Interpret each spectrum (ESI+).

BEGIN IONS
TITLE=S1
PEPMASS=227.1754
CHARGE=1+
83.086 7 C6H11+ (loss of C6H12N2O2)
100.112 100 C6H14N+ (loss of C6H9NO2)
209.165 33 C12H21N2O+ (loss of H2O)
227.176 52 precursor
END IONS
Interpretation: Ion formula C12H23N2O2+; adduct and structure open. RT 3 s.

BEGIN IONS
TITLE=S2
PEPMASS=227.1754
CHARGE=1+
83.086 4 C6H11+ (loss of C6H12N2O2)
100.112 100 C6H14N+ (loss of C6H9NO2)
209.165 40 C12H21N2O+ (loss of H2O)
227.176 56 precursor
END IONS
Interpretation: Ion formula C12H23N2O2+; adduct and structure open. RT 11 s.

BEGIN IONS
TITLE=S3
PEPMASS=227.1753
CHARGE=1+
83.086 5 C6H11+ (loss of C6H12N2O2)
100.112 100 C6H14N+ (loss of C6H9NO2)
209.165 34 C12H21N2O+ (loss of H2O)
227.176 49 precursor
END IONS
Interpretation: Ion formula C12H23N2O2+; adduct and structure open. RT 16 s.

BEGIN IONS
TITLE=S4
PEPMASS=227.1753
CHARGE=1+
83.086 5 C6H11+ (loss of C6H12N2O2)
100.112 100 C6H14N+ (loss of C6H9NO2)
209.165 37 C12H21N2O+ (loss of H2O)
227.176 50 precursor
END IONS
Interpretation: Ion formula C12H23N2O2+; adduct and structure open. RT 22 s.

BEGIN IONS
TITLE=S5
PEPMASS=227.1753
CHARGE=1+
83.086 5 C6H11+ (loss of C6H12N2O2)
100.112 100 C6H14N+ (loss of C6H9NO2)
209.165 34 C12H21N2O+ (loss of H2O)
227.176 57 precursor
END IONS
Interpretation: Ion formula C12H23N2O2+; adduct and structure open. RT 27 s.

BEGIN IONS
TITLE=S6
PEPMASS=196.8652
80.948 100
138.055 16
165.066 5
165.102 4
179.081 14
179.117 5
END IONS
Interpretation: Unassigned. RT 39 s.

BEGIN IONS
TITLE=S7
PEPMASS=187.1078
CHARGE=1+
82.945 2
96.068 3
109.076 1 C6H9N2+ (loss of C2H6O3)
111.092 10 C6H11N2+ (loss of C2H4O3)
116.071 2 C5H10NO2+ (loss of C3H5NO)
127.050 2 C5H7N2O2+ (loss of C3H8O)
127.075 1 C7H11O2+ (loss of CH4N2O)
137.071 4 C7H9N2O+ (loss of CH6O2)
155.082 33 C7H11N2O2+ (loss of CH4O)
172.085 4
187.108 100 precursor
END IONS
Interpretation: Ion formula C8H15N2O3+; adduct and structure open. RT 46 s.

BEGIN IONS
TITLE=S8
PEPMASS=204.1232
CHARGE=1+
85.029 100 C4H5O2+ acylcarnitine marker
126.055 6 C6H8NO2+ (loss of C3H10O2)
128.951 4
138.055 9 C7H8NO2+ (loss of C2H10O2)
144.066 4 C6H10NO3+ (loss of C3H8O)
144.102 6 C7H14NO2+ (loss of C2H4O2)
145.050 29 C6H9O4+ (loss of C3H9N)
204.123 49 precursor
END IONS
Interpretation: [M]+ of C9H18NO4: Acetylcarnitine, CC(=O)OC(CC(=O)O)C[N+](C)(C)C. RT 47 s.
Chance of each structure for C9H18NO4 [M]+: Acetylcarnitine, CC(=O)OC(CC(=O)O)C[N+](C)(C)C (96%); other (4%)

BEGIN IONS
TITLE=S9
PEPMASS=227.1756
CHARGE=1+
100.112 100 C6H14N+ (loss of C6H9NO2)
209.165 37 C12H21N2O+ (loss of H2O)
227.176 50 precursor
END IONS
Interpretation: Ion formula C12H23N2O2+; adduct and structure open. RT 50 s.

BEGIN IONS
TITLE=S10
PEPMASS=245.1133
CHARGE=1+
99.044 4 C5H7O2+ (loss of C5H10N2O3)
113.035 100 C4H5N2O2+ (loss of C6H12O3)
116.071 4 C5H10NO2+ (loss of C5H7NO3)
186.100 10
227.100 5
230.090 7
245.112 46 precursor
END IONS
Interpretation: Ion formula C10H17N2O5+; adduct and structure open. RT 53 s.

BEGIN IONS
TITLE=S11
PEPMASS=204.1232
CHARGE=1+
85.029 100 C4H5O2+ (loss of C5H13NO2)
144.102 5 C7H14NO2+ (loss of C2H4O2)
145.050 23 C6H9O4+ (loss of C3H9N)
204.123 46 precursor
END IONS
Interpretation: Ion formula C9H18NO4+; adduct and structure open. Class: Carboxylic acids and derivatives. RT 54 s.

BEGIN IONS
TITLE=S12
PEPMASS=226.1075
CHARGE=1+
84.081 2 C5H10N+ (loss of C6H6O4)
85.029 2 C4H5O2+ (loss of C7H11NO2)
87.044 3 C4H7O2+ (loss of C7H9NO2)
89.060 18 C4H9O2+ (loss of C7H7NO2)
99.044 4 C5H7O2+ (loss of C6H9NO2)
103.075 42 C5H11O2+ (loss of C6H5NO2)
124.039 38 C6H6NO2+ (loss of C5H10O2)
124.076 3 C7H10NO+ (loss of C4H6O3)
127.039 5 C6H7O3+ (loss of C5H9NO)
138.055 5 C7H8NO2+ (loss of C4H8O2)
145.050 2 C6H9O4+ (loss of C5H7N)
150.091 4 C9H12NO+ (loss of C2H4O3)
156.102 3 C8H14NO2+ (loss of C3H2O2)
159.065 3 C7H11O4+ (loss of C4H5N)
166.122 4
167.081 2
181.097 4
194.116 2
208.096 2 C11H14NO3+ (loss of H2O)
208.132 3
209.092 4
226.108 100 precursor
END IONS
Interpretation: Ion formula C11H16NO4+; adduct and structure open. RT 63 s.

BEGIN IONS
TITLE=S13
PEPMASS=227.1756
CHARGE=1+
83.086 4 C6H11+ (loss of C6H12N2O2)
100.112 100 C6H14N+ (loss of C6H9NO2)
109.065 6 C7H9O+ (loss of C5H14N2O)
209.094 4
209.132 6
209.165 36 C12H21N2O+ (loss of H2O)
227.176 54 precursor
END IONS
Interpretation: Ion formula C12H23N2O2+; adduct and structure open. RT 65 s.

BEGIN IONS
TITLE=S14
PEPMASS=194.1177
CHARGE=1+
109.065 1 C7H9O+ (loss of C4H7NO)
131.049 2 C9H7O+ (loss of C2H9NO)
134.097 1 C9H12N+ (loss of C2H4O2)
137.060 2 C8H9O2+ (loss of C3H7N)
150.091 2 C9H12NO+ (loss of C2H4O)
151.076 26 C9H11O2+ (loss of C2H5N)
162.091 2 C10H12NO+ (loss of CH4O)
163.075 3 C10H11O2+ (loss of CH5N)
165.091 16 C10H13O2+ (loss of CH3N)
176.107 3 C11H14NO+ (loss of H2O)
179.094 3 C10H13NO2+•
194.118 100 precursor
END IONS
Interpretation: Likely formula C11H15NO2 ([M+H]+, ion C11H16NO2+). Class: Tetrahydroisoquinolines. RT 68 s.
Chance of each structure for C11H15NO2 [M+H]+: 7-methoxy-2-methyl-3,4-dihydro-1H-isoquinolin-6-ol, COc1cc2c(cc1O)CCN(C)C2 (23%); Corypalline, COc1cc2c(cc1O)CN(C)CC2 (15%); 5-methoxy-2-methyl-3,4-dihydro-1H-isoquinolin-7-ol, COc1cc(O)cc2c1CCN(C)C2 (6%); n-methylsalsolinol, CC1c2cc(O)c(O)cc2CCN1C (4%); other (52%)

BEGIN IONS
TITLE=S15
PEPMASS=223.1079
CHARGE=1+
95.049 3 C6H7O+ (loss of C5H8N2O2)
135.080 3 C9H11O+ (loss of C2H4N2O2)
136.076 7 C8H10NO+ (loss of C3H5NO2)
149.023 25 C8H5O3+ (loss of C3H10N2)
150.055 6 C8H8NO2+ (loss of C3H7NO)
151.086 3 C8H11N2O+ (loss of C3H4O2)
162.091 3 C10H12NO+ (loss of CH3NO2)
163.075 3 C10H11O2+ (loss of CH4N2O)
163.087 8 C9H11N2O+ (loss of C2H4O2)
163.112 6
177.054 4 C10H9O3+ (loss of CH6N2)
177.103 7 C10H13N2O+ (loss of CH2O2)
178.072 3
178.086 4 C10H12NO2+ (loss of CH3NO)
179.082 6 C9H11N2O2+ (loss of C2H4O)
179.118 3 C10H15N2O+ (loss of CO2)
195.113 3 C10H15N2O2+ (loss of CO)
205.060 3
205.098 34 C11H13N2O2+ (loss of H2O)
205.121 2
206.079 5
223.108 100 precursor
END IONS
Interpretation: Ion formula C11H15N2O3+; adduct and structure open. RT 68 s.

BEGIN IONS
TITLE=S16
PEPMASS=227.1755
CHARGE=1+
100.112 100 C6H14N+ (loss of C6H9NO2)
209.165 38 C12H21N2O+ (loss of H2O)
227.175 53 precursor
END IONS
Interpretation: Ion formula C12H23N2O2+; adduct and structure open. RT 70 s.

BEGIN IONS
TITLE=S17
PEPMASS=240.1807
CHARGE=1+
89.060 51 C4H9O2+ (loss of C6H17NO3)
107.070 5 C4H11O3+ (loss of C6H15NO2)
133.086 32
151.097 6 C6H15O4+ (loss of C4H11NO)
177.112 4 C8H17O4+ (loss of C2H9NO)
181.097 7
195.123 100 C8H19O5+ (loss of C2H7N)
222.113 6
222.148 9
223.108 9
END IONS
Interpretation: Likely formula C10H22O5 ([M+NH4]+, ion C10H26NO5+). RT 72 s.
Chance of each structure for C10H22O5 [M+NH4]+: 3,6,9,12-Tetraoxatetradecan-1-ol, CCOCCOCCOCCOCCO (43%); other (57%)

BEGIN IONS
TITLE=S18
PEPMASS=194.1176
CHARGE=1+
106.065 4 C7H8N+ (loss of C4H8O2)
108.081 6 C7H10N+ (loss of C4H6O2)
122.097 3 C8H12N+ (loss of C3H4O2)
133.065 2 C9H9O+ (loss of C2H7NO)
135.044 3 C8H7O2+ (loss of C3H9N)
147.117 2
148.076 1 C9H10NO+ (loss of C2H6O)
148.112 2 C10H14N+ (loss of CH2O2)
150.091 14 C9H12NO+ (loss of C2H4O)
151.075 12 C9H11O2+ (loss of C2H5N)
152.057 3
163.076 1 C10H11O2+ (loss of CH5N)
165.091 7 C10H13O2+ (loss of CH3N)
166.086 2 C9H12NO2+ (loss of C2H4)
166.123 3 C10H16NO+ (loss of CO)
170.973 2
176.069 2
176.107 7 C11H14NO+ (loss of H2O)
177.041 2
179.094 1
181.073 2
194.118 100 precursor
END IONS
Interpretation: Likely formula C11H15NO2 ([M+H]+, ion C11H16NO2+). RT 73 s.

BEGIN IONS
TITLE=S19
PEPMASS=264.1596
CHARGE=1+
110.060 1 C6H8NO+ (loss of C9H14O2)
125.059 1 C7H9O2+ (loss of C8H13NO)
128.071 1 C6H10NO2+ (loss of C9H12O)
142.087 1 C7H12NO2+ (loss of C8H10O)
144.066 11 C6H10NO3+ (loss of C9H12)
190.071 1
196.097 2 C10H14NO3+ (loss of C5H8)
204.102 1 C12H14NO2+ (loss of C3H8O)
218.117 1 C13H16NO2+ (loss of C2H6O)
246.110 1
246.151 1
247.109 1
264.160 100 precursor
END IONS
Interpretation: Likely formula C15H21NO3 ([M+H]+, ion C15H22NO3+). RT 74 s.

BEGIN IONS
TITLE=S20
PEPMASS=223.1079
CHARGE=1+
81.070 3 C6H9+ (loss of C5H6N2O3)
107.085 3 C8H11+ (loss of C3H4N2O3)
120.081 4 C8H10N+ (loss of C3H5NO3)
121.101 3
136.076 7 C8H10NO+ (loss of C3H5NO2)
140.070 3 C7H10NO2+ (loss of C4H5NO)
145.101 3
149.024 28 C8H5O3+ (loss of C3H10N2)
150.055 7 C8H8NO2+ (loss of C3H7NO)
151.087 3 C8H11N2O+ (loss of C3H4O2)
163.075 4 C10H11O2+ (loss of CH4N2O)
163.087 9 C9H11N2O+ (loss of C2H4O2)
163.112 6
164.071 4 C9H10NO2+ (loss of C2H5NO)
177.054 4 C10H9O3+ (loss of CH6N2)
177.103 7 C10H13N2O+ (loss of CH2O2)
177.127 3
178.086 4 C10H12NO2+ (loss of CH3NO)
179.082 6 C9H11N2O2+ (loss of C2H4O)
205.097 45 C11H13N2O2+ (loss of H2O)
206.080 5
223.108 100 precursor
END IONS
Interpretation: Ion formula C11H15N2O3+; adduct and structure open. RT 74 s.

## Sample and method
Source given for the study: Ocean Environmental Samples
Mass spectrometer: Q Exactive
Study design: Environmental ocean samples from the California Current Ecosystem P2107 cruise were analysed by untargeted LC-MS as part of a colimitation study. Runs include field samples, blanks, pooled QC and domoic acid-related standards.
Method: Q Exactive
Dataset: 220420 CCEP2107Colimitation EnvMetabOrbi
